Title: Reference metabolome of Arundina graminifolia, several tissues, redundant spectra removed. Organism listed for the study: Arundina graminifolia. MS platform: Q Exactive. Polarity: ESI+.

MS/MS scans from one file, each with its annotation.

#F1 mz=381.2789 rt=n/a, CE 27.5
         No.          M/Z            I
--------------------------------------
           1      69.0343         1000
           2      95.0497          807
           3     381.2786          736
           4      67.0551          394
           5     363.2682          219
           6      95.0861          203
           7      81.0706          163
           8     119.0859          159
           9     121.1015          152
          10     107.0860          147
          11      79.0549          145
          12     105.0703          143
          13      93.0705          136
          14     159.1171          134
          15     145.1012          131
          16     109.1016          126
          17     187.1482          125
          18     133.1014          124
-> The ion is C26H37O2+.
Peaks: m/z 67.0551 C5H7+; m/z 69.0343 C4H5O+; m/z 79.0549 C6H7+; m/z 81.0706 C6H9+; m/z 93.0705 C7H9+; m/z 95.0497 C6H7O+; m/z 95.0861 C7H11+; m/z 105.0703 C8H9+; m/z 107.0860 C8H11+; m/z 109.1016 C8H13+; m/z 119.0859 C9H11+; m/z 121.1015 C9H13+; m/z 133.1014 C10H13+; m/z 145.1012 C11H13+; m/z 159.1171 C12H15+; m/z 187.1482 C14H19+; m/z 363.2682 C26H35O+ loss of H2O; m/z 381.2786 precursor

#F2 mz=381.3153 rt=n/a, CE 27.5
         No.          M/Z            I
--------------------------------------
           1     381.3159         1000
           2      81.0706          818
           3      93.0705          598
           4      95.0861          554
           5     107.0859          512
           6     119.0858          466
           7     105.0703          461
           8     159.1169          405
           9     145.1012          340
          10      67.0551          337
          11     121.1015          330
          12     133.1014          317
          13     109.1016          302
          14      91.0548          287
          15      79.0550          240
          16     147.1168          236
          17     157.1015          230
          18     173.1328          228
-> Best ion formula, uncertain: C27H41O+.
Peaks: m/z 67.0551 C5H7+; m/z 79.0550 C6H7+; m/z 81.0706 C6H9+; m/z 91.0548 C7H7+; m/z 93.0705 C7H9+; m/z 95.0861 C7H11+; m/z 105.0703 C8H9+; m/z 107.0859 C8H11+; m/z 109.1016 C8H13+; m/z 119.0858 C9H11+; m/z 121.1015 C9H13+; m/z 133.1014 C10H13+; m/z 145.1012 C11H13+; m/z 147.1168 C11H15+; m/z 157.1015 C12H13+; m/z 159.1169 C12H15+; m/z 173.1328 C13H17+; m/z 381.3159 precursor

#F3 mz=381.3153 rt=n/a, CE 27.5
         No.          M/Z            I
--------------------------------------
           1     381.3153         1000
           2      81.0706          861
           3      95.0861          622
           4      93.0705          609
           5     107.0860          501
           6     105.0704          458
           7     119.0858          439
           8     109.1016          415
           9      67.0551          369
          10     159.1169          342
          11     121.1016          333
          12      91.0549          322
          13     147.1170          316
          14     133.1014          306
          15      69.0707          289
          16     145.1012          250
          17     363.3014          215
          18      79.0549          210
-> Level 3: related to the [M+H]+ ion of ergocalciferol, C=C1CCC(O)CC1=CC=C1CCCC2(C)C1CCC2C(C)C=CC(C)C(C)C, with -CH4 (-16.0313 Da). So [M+H]+ of C27H40O. Treat the relationship as a lead only.
Peaks: m/z 67.0551 C5H7+; m/z 69.0707 C5H9+; m/z 79.0549 C6H7+; m/z 81.0706 C6H9+; m/z 91.0549 C7H7+; m/z 93.0705 C7H9+; m/z 95.0861 C7H11+; m/z 105.0704 C8H9+; m/z 107.0860 C8H11+; m/z 109.1016 C8H13+; m/z 119.0858 C9H11+; m/z 121.1016 C9H13+; m/z 133.1014 C10H13+; m/z 145.1012 C11H13+; m/z 147.1170 C11H15+; m/z 159.1169 C12H15+; m/z 381.3153 precursor

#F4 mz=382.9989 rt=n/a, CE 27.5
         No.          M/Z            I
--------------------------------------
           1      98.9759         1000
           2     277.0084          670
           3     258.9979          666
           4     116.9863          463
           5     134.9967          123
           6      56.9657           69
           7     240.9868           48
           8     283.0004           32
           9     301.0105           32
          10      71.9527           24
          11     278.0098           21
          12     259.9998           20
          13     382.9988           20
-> Unknown.

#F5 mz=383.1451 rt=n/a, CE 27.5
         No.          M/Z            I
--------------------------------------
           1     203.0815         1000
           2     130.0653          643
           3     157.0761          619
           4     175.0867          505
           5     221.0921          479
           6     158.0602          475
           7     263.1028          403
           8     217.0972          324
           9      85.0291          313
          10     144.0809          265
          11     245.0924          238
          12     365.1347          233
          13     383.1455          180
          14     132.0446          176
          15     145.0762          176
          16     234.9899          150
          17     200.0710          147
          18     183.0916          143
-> Ion C17H23N2O8+, likely [M+H]+ of C17H22N2O8; structure open.
Peaks: m/z 85.0291 C4H5O2+; m/z 130.0653 C9H8N+; m/z 132.0446 C8H6NO+; m/z 144.0809 C10H10N+; m/z 145.0762 C9H9N2+; m/z 157.0761 C10H9N2+; m/z 158.0602 C10H8NO+; m/z 175.0867 C10H11N2O+; m/z 183.0916 C12H11N2+; m/z 200.0710 C12H10NO2+; m/z 203.0815 C11H11N2O2+; m/z 217.0972 C12H13N2O2+; m/z 221.0921 C11H13N2O3+; m/z 245.0924 C13H13N2O3+; m/z 263.1028 C13H15N2O4+; m/z 365.1347 C17H21N2O7+ loss of H2O; m/z 383.1455 precursor

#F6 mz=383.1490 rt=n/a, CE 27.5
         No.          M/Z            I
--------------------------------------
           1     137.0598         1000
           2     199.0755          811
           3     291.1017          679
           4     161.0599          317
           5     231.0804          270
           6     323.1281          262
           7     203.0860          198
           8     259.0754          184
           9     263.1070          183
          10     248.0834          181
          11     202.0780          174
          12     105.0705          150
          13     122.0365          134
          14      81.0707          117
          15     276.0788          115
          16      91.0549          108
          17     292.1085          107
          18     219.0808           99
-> The ion is C22H23O6+.
Peaks: m/z 81.0707 C6H9+; m/z 91.0549 C7H7+; m/z 105.0705 C8H9+; m/z 122.0365 C7H6O2+•; m/z 137.0598 C8H9O2+; m/z 161.0599 C10H9O2+; m/z 199.0755 C13H11O2+; m/z 202.0780 C16H10+•; m/z 203.0860 C16H11+; m/z 219.0808 C16H11O+; m/z 231.0804 C17H11O+; m/z 248.0834 C17H12O2+•; m/z 263.1070 C18H15O2+; m/z 276.0788 C18H12O3+•; m/z 291.1017 C19H15O3+ loss of C3H8O3; m/z 323.1281 C20H19O4+ loss of C2H4O2

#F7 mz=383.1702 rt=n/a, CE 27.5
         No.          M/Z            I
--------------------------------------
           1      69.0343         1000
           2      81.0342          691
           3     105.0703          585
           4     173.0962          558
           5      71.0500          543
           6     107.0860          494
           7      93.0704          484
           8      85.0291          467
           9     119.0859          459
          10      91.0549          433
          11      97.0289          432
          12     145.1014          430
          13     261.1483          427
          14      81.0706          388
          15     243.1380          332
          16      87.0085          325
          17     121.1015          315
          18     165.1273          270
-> The ion is C19H27O8+.
Peaks: m/z 69.0343 C4H5O+; m/z 71.0500 C4H7O+; m/z 81.0342 C5H5O+; m/z 81.0706 C6H9+; m/z 85.0291 C4H5O2+; m/z 87.0085 C3H3O3+; m/z 91.0549 C7H7+; m/z 93.0704 C7H9+; m/z 97.0289 C5H5O2+; m/z 105.0703 C8H9+; m/z 107.0860 C8H11+; m/z 119.0859 C9H11+; m/z 121.1015 C9H13+; m/z 145.1014 C11H13+; m/z 165.1273 C11H17O+; m/z 173.0962 C12H13O+; m/z 243.1380 C16H19O2+; m/z 261.1483 C16H21O3+

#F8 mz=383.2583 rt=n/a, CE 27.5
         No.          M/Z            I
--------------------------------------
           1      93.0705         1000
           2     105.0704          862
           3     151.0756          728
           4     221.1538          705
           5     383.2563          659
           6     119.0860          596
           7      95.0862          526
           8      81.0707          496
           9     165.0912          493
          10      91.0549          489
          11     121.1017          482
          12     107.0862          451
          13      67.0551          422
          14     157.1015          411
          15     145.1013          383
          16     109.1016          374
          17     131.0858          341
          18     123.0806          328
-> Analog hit: 5-[2-(furan-3-yl)ethyl]-8-hydroxy-5,6,8a-trimethyl-3,4,4a,6,7,8-hexahydronaphthalene-1-carboxylic acid | CC1CC(O)C2(C)C(C(=O)O)=CCCC2C1(C)CCc1ccoc1 | [M+H-H2O]+ | delta +68.0626 | +C5H8. That gives C25H35O3+. Treat the relationship as a lead only.
Peaks: m/z 67.0551 C5H7+; m/z 81.0707 C6H9+; m/z 91.0549 C7H7+; m/z 93.0705 C7H9+; m/z 95.0862 C7H11+; m/z 105.0704 C8H9+; m/z 107.0862 C8H11+; m/z 109.1016 C8H13+; m/z 119.0860 C9H11+; m/z 121.1017 C9H13+; m/z 123.0806 C8H11O+; m/z 131.0858 C10H11+; m/z 145.1013 C11H13+; m/z 157.1015 C12H13+; m/z 383.2563 precursor

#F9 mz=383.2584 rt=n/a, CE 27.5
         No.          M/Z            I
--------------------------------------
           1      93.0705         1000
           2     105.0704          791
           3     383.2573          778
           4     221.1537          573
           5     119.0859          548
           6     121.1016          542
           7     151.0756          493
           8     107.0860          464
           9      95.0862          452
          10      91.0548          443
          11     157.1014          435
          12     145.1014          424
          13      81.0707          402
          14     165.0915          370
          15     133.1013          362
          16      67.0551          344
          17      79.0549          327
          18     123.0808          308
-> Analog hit: 5-[2-(furan-3-yl)ethyl]-8-hydroxy-5,6,8a-trimethyl-3,4,4a,6,7,8-hexahydronaphthalene-1-carboxylic acid | CC1CC(O)C2(C)C(C(=O)O)=CCCC2C1(C)CCc1ccoc1 | [M+H-H2O]+ | delta +68.0626 | +C5H8. That gives C25H35O3+. Treat the relationship as a lead only.
Peaks: m/z 67.0551 C5H7+; m/z 79.0549 C6H7+; m/z 81.0707 C6H9+; m/z 91.0548 C7H7+; m/z 93.0705 C7H9+; m/z 95.0862 C7H11+; m/z 105.0704 C8H9+; m/z 107.0860 C8H11+; m/z 119.0859 C9H11+; m/z 121.1016 C9H13+; m/z 123.0808 C8H11O+; m/z 133.1013 C10H13+; m/z 145.1014 C11H13+; m/z 157.1014 C12H13+; m/z 383.2573 precursor

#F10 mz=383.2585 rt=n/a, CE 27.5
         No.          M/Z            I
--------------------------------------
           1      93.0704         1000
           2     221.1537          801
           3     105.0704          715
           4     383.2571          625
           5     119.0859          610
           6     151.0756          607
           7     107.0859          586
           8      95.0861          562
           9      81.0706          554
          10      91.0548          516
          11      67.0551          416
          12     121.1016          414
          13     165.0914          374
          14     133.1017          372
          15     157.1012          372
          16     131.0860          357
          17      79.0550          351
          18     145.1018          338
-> The ion is C25H35O3+. Likely class: Prenol lipids.
Peaks: m/z 67.0551 C5H7+; m/z 79.0550 C6H7+; m/z 81.0706 C6H9+; m/z 91.0548 C7H7+; m/z 93.0704 C7H9+; m/z 95.0861 C7H11+; m/z 105.0704 C8H9+; m/z 107.0859 C8H11+; m/z 119.0859 C9H11+; m/z 121.1016 C9H13+; m/z 131.0860 C10H11+; m/z 133.1017 C10H13+; m/z 145.1018 C11H13+; m/z 151.0756 C9H11O2+; m/z 157.1012 C12H13+; m/z 165.0914 C10H13O2+; m/z 221.1537 C14H21O2+; m/z 383.2571 precursor

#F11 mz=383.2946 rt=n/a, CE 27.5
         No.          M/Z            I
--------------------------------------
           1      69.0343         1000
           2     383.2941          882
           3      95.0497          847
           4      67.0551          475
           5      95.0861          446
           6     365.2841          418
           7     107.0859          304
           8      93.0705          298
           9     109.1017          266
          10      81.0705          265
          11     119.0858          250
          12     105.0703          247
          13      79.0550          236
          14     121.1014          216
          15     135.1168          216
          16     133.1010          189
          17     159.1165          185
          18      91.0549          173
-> The ion is C26H39O2+.
Peaks: m/z 67.0551 C5H7+; m/z 69.0343 C4H5O+; m/z 79.0550 C6H7+; m/z 81.0705 C6H9+; m/z 91.0549 C7H7+; m/z 93.0705 C7H9+; m/z 95.0497 C6H7O+; m/z 95.0861 C7H11+; m/z 105.0703 C8H9+; m/z 107.0859 C8H11+; m/z 109.1017 C8H13+; m/z 119.0858 C9H11+; m/z 121.1014 C9H13+; m/z 133.1010 C10H13+; m/z 135.1168 C10H15+; m/z 159.1165 C12H15+; m/z 365.2841 C26H37O+ loss of H2O; m/z 383.2941 precursor

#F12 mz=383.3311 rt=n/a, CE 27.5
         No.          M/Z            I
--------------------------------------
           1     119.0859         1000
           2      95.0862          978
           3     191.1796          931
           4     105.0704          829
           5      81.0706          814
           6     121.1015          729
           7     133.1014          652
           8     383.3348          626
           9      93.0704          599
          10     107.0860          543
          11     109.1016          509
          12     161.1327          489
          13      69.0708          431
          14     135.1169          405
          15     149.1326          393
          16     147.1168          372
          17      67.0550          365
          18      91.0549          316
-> No confident match or formula.

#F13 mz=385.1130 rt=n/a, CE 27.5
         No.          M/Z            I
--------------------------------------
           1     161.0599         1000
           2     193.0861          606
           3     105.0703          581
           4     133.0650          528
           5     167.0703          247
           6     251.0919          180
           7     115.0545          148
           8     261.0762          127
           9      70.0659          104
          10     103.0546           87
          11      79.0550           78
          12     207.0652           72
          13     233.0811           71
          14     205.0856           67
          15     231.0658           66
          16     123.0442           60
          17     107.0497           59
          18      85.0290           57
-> Best formula C17H20O10 as [M+H]+; not identified further.
Peaks: m/z 79.0550 C6H7+; m/z 85.0290 C4H5O2+; m/z 103.0546 C8H7+; m/z 105.0703 C8H9+; m/z 107.0497 C7H7O+; m/z 115.0545 C9H7+; m/z 123.0442 C7H7O2+; m/z 133.0650 C9H9O+; m/z 161.0599 C10H9O2+; m/z 167.0703 C9H11O3+; m/z 193.0861 C11H13O3+; m/z 205.0856 C12H13O3+; m/z 207.0652 C11H11O4+; m/z 231.0658 C13H11O4+; m/z 233.0811 C13H13O4+; m/z 251.0919 C13H15O5+; m/z 261.0762 C14H13O5+

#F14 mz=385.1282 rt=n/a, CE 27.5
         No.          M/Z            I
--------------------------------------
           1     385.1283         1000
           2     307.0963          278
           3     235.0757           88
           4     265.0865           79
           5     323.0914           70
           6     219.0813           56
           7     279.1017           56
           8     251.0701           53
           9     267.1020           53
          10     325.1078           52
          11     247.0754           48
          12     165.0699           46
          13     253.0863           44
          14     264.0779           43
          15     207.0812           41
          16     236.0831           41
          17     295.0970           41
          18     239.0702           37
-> Ion C21H21O7+, likely [M+H]+ of C21H20O7; structure open.
Possible structures for C21H20O7 [M+H]+ (probability): 0.11 COc1cc(-c2c3c(cc4c2OCO4)CC2COC(=O)C2C3)cc(OC)c1O; 0.11 COc1cc2c(c(OC)c1O)-c1cc3c(cc1CC1COC(=O)C1C2)OCO3; 0.78 something else
Peaks: m/z 165.0699 C13H9+; m/z 207.0812 C15H11O+; m/z 219.0813 C16H11O+; m/z 235.0757 C16H11O2+; m/z 236.0831 C16H12O2+•; m/z 239.0702 C15H11O3+; m/z 247.0754 C17H11O2+; m/z 251.0701 C16H11O3+; m/z 253.0863 C16H13O3+; m/z 264.0779 C17H12O3+•; m/z 265.0865 C17H13O3+; m/z 267.1020 C17H15O3+; m/z 279.1017 C18H15O3+; m/z 295.0970 C18H15O4+ loss of C3H6O3; m/z 307.0963 C19H15O4+ loss of C2H6O3; m/z 323.0914 C19H15O5+ loss of C2H6O2; m/z 325.1078 C19H17O5+ loss of C2H4O2; m/z 385.1283 precursor

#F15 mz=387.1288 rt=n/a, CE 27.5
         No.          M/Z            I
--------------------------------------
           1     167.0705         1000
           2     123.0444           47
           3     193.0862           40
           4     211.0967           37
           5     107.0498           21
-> The ion is C17H23O10+.
Peaks: m/z 123.0444 C7H7O2+; m/z 167.0705 C9H11O3+; m/z 193.0862 C11H13O3+

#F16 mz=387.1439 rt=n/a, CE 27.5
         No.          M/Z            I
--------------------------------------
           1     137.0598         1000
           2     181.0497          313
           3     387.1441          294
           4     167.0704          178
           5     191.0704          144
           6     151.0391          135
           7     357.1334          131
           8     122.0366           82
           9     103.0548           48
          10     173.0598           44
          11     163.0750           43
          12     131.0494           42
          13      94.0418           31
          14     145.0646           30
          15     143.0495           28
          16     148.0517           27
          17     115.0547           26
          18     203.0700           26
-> The ion is C21H23O7+.
Peaks: m/z 103.0548 C8H7+; m/z 131.0494 C9H7O+; m/z 137.0598 C8H9O2+; m/z 151.0391 C8H7O3+; m/z 163.0750 C10H11O2+; m/z 167.0704 C9H11O3+; m/z 173.0598 C11H9O2+; m/z 181.0497 C9H9O4+; m/z 191.0704 C11H11O3+; m/z 357.1334 C20H21O6+ loss of CH2O; m/z 387.1441 precursor

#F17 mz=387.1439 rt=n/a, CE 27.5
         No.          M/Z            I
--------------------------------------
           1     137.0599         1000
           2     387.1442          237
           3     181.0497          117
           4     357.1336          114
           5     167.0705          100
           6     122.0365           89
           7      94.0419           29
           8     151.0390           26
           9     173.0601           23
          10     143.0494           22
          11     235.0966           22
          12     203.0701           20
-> The ion is C21H23O7+.
Peaks: m/z 137.0599 C8H9O2+; m/z 167.0705 C9H11O3+; m/z 181.0497 C9H9O4+; m/z 357.1336 C20H21O6+ loss of CH2O; m/z 387.1442 precursor

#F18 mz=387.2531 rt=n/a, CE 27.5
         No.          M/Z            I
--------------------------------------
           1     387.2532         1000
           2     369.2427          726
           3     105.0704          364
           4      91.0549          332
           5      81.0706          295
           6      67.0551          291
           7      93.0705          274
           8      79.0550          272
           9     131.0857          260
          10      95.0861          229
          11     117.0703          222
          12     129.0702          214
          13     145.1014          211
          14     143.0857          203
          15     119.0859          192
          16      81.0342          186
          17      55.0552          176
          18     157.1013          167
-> The ion is C24H35O4+.
Peaks: m/z 55.0552 C4H7+; m/z 67.0551 C5H7+; m/z 79.0550 C6H7+; m/z 81.0342 C5H5O+; m/z 81.0706 C6H9+; m/z 91.0549 C7H7+; m/z 93.0705 C7H9+; m/z 95.0861 C7H11+; m/z 105.0704 C8H9+; m/z 117.0703 C9H9+; m/z 119.0859 C9H11+; m/z 129.0702 C10H9+; m/z 131.0857 C10H11+; m/z 143.0857 C11H11+; m/z 145.1014 C11H13+; m/z 157.1013 C12H13+; m/z 369.2427 C24H33O3+ loss of H2O; m/z 387.2532 precursor

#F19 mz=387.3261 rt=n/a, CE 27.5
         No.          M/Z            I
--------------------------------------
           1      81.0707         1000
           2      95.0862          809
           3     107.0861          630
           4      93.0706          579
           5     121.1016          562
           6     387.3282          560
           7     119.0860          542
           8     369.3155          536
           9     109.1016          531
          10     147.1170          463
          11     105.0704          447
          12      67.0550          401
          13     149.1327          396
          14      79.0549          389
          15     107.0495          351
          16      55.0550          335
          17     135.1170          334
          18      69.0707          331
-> The ion is C26H43O2+.
Peaks: m/z 55.0550 C4H7+; m/z 67.0550 C5H7+; m/z 69.0707 C5H9+; m/z 79.0549 C6H7+; m/z 81.0707 C6H9+; m/z 93.0706 C7H9+; m/z 95.0862 C7H11+; m/z 105.0704 C8H9+; m/z 107.0495 C7H7O+; m/z 107.0861 C8H11+; m/z 109.1016 C8H13+; m/z 119.0860 C9H11+; m/z 121.1016 C9H13+; m/z 135.1170 C10H15+; m/z 147.1170 C11H15+; m/z 149.1327 C11H17+; m/z 369.3155 C26H41O+ loss of H2O; m/z 387.3282 precursor

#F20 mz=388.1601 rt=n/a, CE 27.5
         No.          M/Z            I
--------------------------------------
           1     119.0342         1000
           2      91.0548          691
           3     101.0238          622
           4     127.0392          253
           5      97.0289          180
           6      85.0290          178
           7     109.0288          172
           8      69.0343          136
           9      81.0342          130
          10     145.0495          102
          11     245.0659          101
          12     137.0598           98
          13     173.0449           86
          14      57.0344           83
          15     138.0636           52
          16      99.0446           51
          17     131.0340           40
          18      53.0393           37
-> Ion C17H26NO9+, likely [M+NH4]+ of C17H22O9; structure open. Likely class: Organooxygen compounds.
Possible structures for C17H22O9 [M+NH4]+ (probability): 0.15 COC(=O)CC(=O)OCC1OC(OCc2ccccc2)C(O)C(O)C1O (in silico); 0.85 something else
Peaks: m/z 57.0344 C3H5O+; m/z 69.0343 C4H5O+; m/z 81.0342 C5H5O+; m/z 85.0290 C4H5O2+; m/z 91.0548 C7H7+; m/z 97.0289 C5H5O2+; m/z 99.0446 C5H7O2+; m/z 101.0238 C4H5O3+; m/z 109.0288 C6H5O2+; m/z 119.0342 C4H7O4+; m/z 127.0392 C6H7O3+; m/z 131.0340 C5H7O4+; m/z 137.0598 C8H9O2+; m/z 145.0495 C6H9O4+; m/z 173.0449 C7H9O5+; m/z 245.0659 C10H13O7+

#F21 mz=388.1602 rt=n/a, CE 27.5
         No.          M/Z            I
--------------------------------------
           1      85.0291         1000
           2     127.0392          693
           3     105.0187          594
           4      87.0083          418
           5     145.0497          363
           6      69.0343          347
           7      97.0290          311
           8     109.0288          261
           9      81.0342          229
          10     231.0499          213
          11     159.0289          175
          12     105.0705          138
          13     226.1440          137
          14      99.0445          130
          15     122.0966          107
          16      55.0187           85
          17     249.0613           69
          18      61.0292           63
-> Ion C17H26NO9+, likely [M+NH4]+ of C17H22O9; structure open. Likely class: Organooxygen compounds.
Possible structures for C17H22O9 [M+NH4]+ (probability): 0.15 O=C(O)CC(=O)OCC1OC(OCCc2ccccc2)C(O)C(O)C1O (in silico); 0.85 something else
Peaks: m/z 55.0187 C3H3O+; m/z 61.0292 C2H5O2+; m/z 69.0343 C4H5O+; m/z 81.0342 C5H5O+; m/z 85.0291 C4H5O2+; m/z 87.0083 C3H3O3+; m/z 97.0290 C5H5O2+; m/z 99.0445 C5H7O2+; m/z 105.0187 C3H5O4+; m/z 105.0705 C8H9+; m/z 109.0288 C6H5O2+; m/z 127.0392 C6H7O3+; m/z 145.0497 C6H9O4+; m/z 159.0289 C6H7O5+; m/z 226.1440 C12H20NO3+; m/z 231.0499 C9H11O7+; m/z 249.0613 C9H13O8+

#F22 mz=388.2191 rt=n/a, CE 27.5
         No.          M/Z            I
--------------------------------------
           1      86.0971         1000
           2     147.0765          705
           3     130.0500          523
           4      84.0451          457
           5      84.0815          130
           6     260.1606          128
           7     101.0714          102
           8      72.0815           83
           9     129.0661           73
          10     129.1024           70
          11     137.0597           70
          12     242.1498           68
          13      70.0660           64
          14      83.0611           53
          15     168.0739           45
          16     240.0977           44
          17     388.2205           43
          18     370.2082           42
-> Ion C16H30N5O6+, likely [M+H]+ of C16H29N5O6; structure open. Likely class: Polypeptides.
Peaks: m/z 70.0660 C4H8N+; m/z 72.0815 C4H10N+; m/z 83.0611 C4H7N2+; m/z 84.0451 C4H6NO+; m/z 84.0815 C5H10N+; m/z 86.0971 C5H12N+; m/z 101.0714 C4H9N2O+; m/z 129.0661 C5H9N2O2+; m/z 129.1024 C6H13N2O+; m/z 130.0500 C5H8NO3+; m/z 137.0597 C8H9O2+; m/z 147.0765 C5H11N2O3+; m/z 240.0977 C10H14N3O4+; m/z 242.1498 C11H20N3O3+; m/z 260.1606 C11H22N3O4+; m/z 388.2205 precursor

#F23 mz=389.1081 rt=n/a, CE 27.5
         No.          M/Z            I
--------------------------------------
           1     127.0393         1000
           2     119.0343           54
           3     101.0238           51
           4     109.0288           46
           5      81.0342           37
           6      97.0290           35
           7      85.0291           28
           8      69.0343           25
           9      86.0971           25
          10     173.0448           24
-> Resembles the [M+H]+ spectrum of Licoagroside B (Cc1occc(=O)c1OC1OC(COC(=O)CC(C)(O)CC(=O)O)C(O)C(O)C1O, m/z 433.1341); the precursor differs by -C2H4O. Formula C16H20O11, [M+H]+. The scaffold is a hypothesis.
Peaks: m/z 69.0343 C4H5O+; m/z 81.0342 C5H5O+; m/z 85.0291 C4H5O2+; m/z 97.0290 C5H5O2+; m/z 101.0238 C4H5O3+; m/z 109.0288 C6H5O2+; m/z 119.0343 C4H7O4+; m/z 127.0393 C6H7O3+

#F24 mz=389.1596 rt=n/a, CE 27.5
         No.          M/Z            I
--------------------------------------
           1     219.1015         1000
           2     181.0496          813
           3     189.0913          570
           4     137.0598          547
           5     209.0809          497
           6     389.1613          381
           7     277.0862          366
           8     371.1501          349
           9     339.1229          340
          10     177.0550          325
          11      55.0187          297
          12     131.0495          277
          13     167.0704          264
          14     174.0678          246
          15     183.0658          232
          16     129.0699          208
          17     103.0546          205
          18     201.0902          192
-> The ion is C21H25O7+. Likely class: Furanoid lignans.
Peaks: m/z 55.0187 C3H3O+; m/z 103.0546 C8H7+; m/z 129.0699 C10H9+; m/z 131.0495 C9H7O+; m/z 137.0598 C8H9O2+; m/z 167.0704 C9H11O3+; m/z 174.0678 C11H10O2+•; m/z 177.0550 C10H9O3+; m/z 181.0496 C9H9O4+; m/z 183.0658 C9H11O4+; m/z 189.0913 C12H13O2+; m/z 209.0809 C11H13O4+; m/z 219.1015 C13H15O3+; m/z 277.0862 C18H13O3+; m/z 339.1229 C20H19O5+ loss of CH6O2; m/z 371.1501 C21H23O6+ loss of H2O; m/z 389.1613 precursor

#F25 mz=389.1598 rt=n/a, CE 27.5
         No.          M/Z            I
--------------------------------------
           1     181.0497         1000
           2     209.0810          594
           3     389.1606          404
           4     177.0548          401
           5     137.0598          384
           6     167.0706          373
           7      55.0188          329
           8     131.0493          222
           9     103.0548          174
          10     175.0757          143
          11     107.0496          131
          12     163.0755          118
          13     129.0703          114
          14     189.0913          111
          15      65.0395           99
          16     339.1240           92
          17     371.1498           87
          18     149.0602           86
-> The ion is C21H25O7+. Likely class: Furanoid lignans.
Peaks: m/z 55.0188 C3H3O+; m/z 65.0395 C5H5+; m/z 103.0548 C8H7+; m/z 107.0496 C7H7O+; m/z 129.0703 C10H9+; m/z 131.0493 C9H7O+; m/z 137.0598 C8H9O2+; m/z 149.0602 C9H9O2+; m/z 163.0755 C10H11O2+; m/z 167.0706 C9H11O3+; m/z 175.0757 C11H11O2+; m/z 177.0548 C10H9O3+; m/z 181.0497 C9H9O4+; m/z 189.0913 C12H13O2+; m/z 209.0810 C11H13O4+; m/z 339.1240 C20H19O5+ loss of CH6O2; m/z 371.1498 C21H23O6+ loss of H2O; m/z 389.1606 precursor

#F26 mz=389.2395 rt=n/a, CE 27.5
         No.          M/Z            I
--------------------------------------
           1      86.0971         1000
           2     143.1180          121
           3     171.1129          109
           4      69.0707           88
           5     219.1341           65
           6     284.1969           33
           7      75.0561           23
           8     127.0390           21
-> Ion C17H33N4O6+, likely [M+H]+ of C17H32N4O6; structure open. Likely class: Polypeptides.
Peaks: m/z 69.0707 C5H9+; m/z 86.0971 C5H12N+; m/z 143.1180 C7H15N2O+; m/z 171.1129 C8H15N2O2+; m/z 219.1341 C9H19N2O4+

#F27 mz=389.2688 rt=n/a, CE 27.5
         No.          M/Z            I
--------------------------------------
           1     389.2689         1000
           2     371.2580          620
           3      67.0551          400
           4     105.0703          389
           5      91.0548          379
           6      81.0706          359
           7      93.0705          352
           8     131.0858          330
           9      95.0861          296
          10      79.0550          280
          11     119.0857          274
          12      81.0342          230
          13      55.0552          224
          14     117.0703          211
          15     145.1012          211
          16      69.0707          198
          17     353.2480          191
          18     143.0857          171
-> The ion is C24H37O4+. Likely class: Steroids and steroid derivatives.
Peaks: m/z 55.0552 C4H7+; m/z 67.0551 C5H7+; m/z 69.0707 C5H9+; m/z 79.0550 C6H7+; m/z 81.0342 C5H5O+; m/z 81.0706 C6H9+; m/z 91.0548 C7H7+; m/z 93.0705 C7H9+; m/z 95.0861 C7H11+; m/z 105.0703 C8H9+; m/z 117.0703 C9H9+; m/z 119.0857 C9H11+; m/z 131.0858 C10H11+; m/z 143.0857 C11H11+; m/z 145.1012 C11H13+; m/z 353.2480 C24H33O2+ loss of 2 H2O; m/z 371.2580 C24H35O3+ loss of H2O; m/z 389.2689 precursor

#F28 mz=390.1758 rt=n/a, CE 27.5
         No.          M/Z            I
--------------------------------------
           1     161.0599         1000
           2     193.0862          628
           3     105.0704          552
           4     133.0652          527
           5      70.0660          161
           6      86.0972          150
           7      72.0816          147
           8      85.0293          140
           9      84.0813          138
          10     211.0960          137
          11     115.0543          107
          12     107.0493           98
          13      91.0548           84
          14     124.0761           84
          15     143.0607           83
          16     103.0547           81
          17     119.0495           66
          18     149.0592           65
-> Unknown.

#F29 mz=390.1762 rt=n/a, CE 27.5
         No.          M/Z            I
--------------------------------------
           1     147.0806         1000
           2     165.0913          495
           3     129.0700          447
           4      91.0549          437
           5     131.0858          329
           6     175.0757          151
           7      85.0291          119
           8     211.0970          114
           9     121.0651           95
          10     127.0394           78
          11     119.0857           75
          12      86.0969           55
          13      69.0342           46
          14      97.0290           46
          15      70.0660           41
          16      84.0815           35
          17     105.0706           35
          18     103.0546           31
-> The ion is C17H28NO9+.
Peaks: m/z 69.0342 C4H5O+; m/z 85.0291 C4H5O2+; m/z 91.0549 C7H7+; m/z 97.0290 C5H5O2+; m/z 119.0857 C9H11+; m/z 121.0651 C8H9O+; m/z 127.0394 C6H7O3+; m/z 129.0700 C10H9+; m/z 131.0858 C10H11+; m/z 147.0806 C10H11O+; m/z 165.0913 C10H13O2+; m/z 175.0757 C11H11O2+; m/z 211.0970 C11H15O4+
